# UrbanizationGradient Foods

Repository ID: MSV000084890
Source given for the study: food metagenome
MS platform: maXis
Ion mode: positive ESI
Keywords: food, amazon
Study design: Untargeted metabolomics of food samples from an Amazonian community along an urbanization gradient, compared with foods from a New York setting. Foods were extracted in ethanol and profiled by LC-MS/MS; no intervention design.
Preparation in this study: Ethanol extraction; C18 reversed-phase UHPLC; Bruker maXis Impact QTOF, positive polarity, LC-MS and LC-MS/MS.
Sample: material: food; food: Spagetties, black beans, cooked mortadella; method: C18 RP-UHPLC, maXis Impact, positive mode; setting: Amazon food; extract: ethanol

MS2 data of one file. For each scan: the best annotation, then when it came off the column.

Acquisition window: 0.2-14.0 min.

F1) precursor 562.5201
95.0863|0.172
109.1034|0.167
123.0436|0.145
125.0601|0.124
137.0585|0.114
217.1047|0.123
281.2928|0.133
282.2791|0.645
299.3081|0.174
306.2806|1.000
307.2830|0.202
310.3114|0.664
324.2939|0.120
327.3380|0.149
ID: Composition C36H68NO3+; not identified further. Estimated probability 0.90. Observed at 700 s.
Peak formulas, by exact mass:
95.0863: C7H11+
125.0601: C7H9O2+
282.2791: C18H36NO+
306.2806: C20H36NO+
310.3114: C20H40NO+

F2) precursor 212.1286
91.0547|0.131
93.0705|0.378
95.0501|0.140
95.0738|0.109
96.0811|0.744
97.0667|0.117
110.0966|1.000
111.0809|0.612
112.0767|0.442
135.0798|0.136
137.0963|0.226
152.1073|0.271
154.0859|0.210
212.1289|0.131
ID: Composition C11H18NO3+; not identified further. Estimated probability 0.99. Observed at 789 s.
Peak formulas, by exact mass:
91.0547: C7H7+
93.0705: C7H9+
95.0501: C6H7O+
96.0811: C6H10N+
110.0966: C7H12N+
111.0809: C7H11O+
112.0767: C6H10NO+
137.0963: C9H13O+ (loss of C2H5NO2)
152.1073: C9H14NO+ (loss of C2H4O2)
154.0859: C8H12NO2+ (loss of C3H6O)
212.1289: precursor

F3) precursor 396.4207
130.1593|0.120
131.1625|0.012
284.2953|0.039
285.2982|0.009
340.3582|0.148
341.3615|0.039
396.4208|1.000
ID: Likely formula C26H53NO ([M+H]+, ion C26H54NO+). Class: Fatty Acyls. Estimated probability 0.97. Observed at 664 s.
Peak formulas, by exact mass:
130.1593: C8H20N+
284.2953: C18H38NO+
340.3582: C22H46NO+ (loss of C4H8)
396.4208: precursor
Structure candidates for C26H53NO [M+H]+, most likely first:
N,N-dibutyloctadecanamide, CCCCCCCCCCCCCCCCCC(=O)N(CCCC)CCCC: 0.24
N,N-bis(2-methylpropyl)octadecanamide, CCCCCCCCCCCCCCCCCC(=O)N(CC(C)C)CC(C)C: 0.21
N,N-di(butan-2-yl)octadecanamide, CCCCCCCCCCCCCCCCCC(=O)N(C(C)CC)C(C)CC: 0.04
other: 0.51

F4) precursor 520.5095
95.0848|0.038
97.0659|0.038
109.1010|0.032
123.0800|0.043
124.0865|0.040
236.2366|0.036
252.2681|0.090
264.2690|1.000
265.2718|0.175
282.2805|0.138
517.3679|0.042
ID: Cer 18:1;O2/16:0, C34H67NO3, [M+H-H2O]+; ceramide by its class-specific fragments. Double-bond positions are not determined. Observed at 671 s.
Peak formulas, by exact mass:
264.2690: C18H34N+
282.2805: C18H36NO+

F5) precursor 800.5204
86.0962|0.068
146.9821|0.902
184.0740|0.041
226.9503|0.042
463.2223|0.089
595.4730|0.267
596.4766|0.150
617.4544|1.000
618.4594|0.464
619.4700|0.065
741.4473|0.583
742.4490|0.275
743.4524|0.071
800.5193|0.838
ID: Likely formula C44H76NO8P ([M+Na]+, ion C44H76NNaO8P+). Class: Glycerophospholipids. Estimated probability 0.97. Observed at 790 s.
Peak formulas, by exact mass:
86.0962: C5H12N+
146.9821: C2H5NaO4P+
463.2223: C23H37NaO6P+
741.4473: C41H67NaO8P+ (loss of C3H9N)
800.5193: precursor

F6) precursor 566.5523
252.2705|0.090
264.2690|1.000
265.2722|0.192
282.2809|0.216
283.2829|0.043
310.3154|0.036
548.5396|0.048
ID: Level 3: Cer 18:1;O2/18:0 | C36H71NO3 | [M+H]+. Double-bond positions are not determined. Observed at 712 s.
Peak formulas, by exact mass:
264.2690: C18H34N+
282.2809: C18H36NO+
548.5396: C36H70NO2+ (loss of H2O)

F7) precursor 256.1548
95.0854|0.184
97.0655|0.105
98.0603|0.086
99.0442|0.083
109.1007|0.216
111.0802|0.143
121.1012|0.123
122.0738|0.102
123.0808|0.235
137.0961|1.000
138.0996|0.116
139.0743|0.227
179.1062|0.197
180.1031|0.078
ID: Composition C13H22NO4+; not identified further. Estimated probability 0.97. Observed at 674 s.
Peak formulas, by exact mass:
95.0854: C7H11+
97.0655: C6H9O+
98.0603: C5H8NO+
99.0442: C5H7O2+
109.1007: C8H13+
111.0802: C7H11O+
121.1012: C9H13+
122.0738: C8H10O+•
137.0961: C9H13O+
179.1062: C11H15O2+ (loss of C2H7NO2)
180.1031: C10H14NO2+ (loss of C3H8O2)

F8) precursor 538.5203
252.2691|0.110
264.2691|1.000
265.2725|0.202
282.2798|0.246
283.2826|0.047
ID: Lipid: Cer 18:1;O2/16:0 (C34H67NO3, [M+H]+). Observed at 672 s.
Peak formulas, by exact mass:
252.2691: C17H34N+
264.2691: C18H34N+
282.2798: C18H36NO+

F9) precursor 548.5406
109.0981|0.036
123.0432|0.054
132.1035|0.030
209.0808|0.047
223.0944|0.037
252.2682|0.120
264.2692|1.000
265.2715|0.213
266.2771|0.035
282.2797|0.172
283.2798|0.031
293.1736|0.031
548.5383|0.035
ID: Head-group and chain ions give ceramide: Cer 18:1;O2/18:0, C36H71NO3, [M+H-H2O]+. Double-bond positions are not determined. Observed at 714 s.
Peak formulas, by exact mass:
264.2692: C18H34N+
282.2797: C18H36NO+
548.5383: precursor
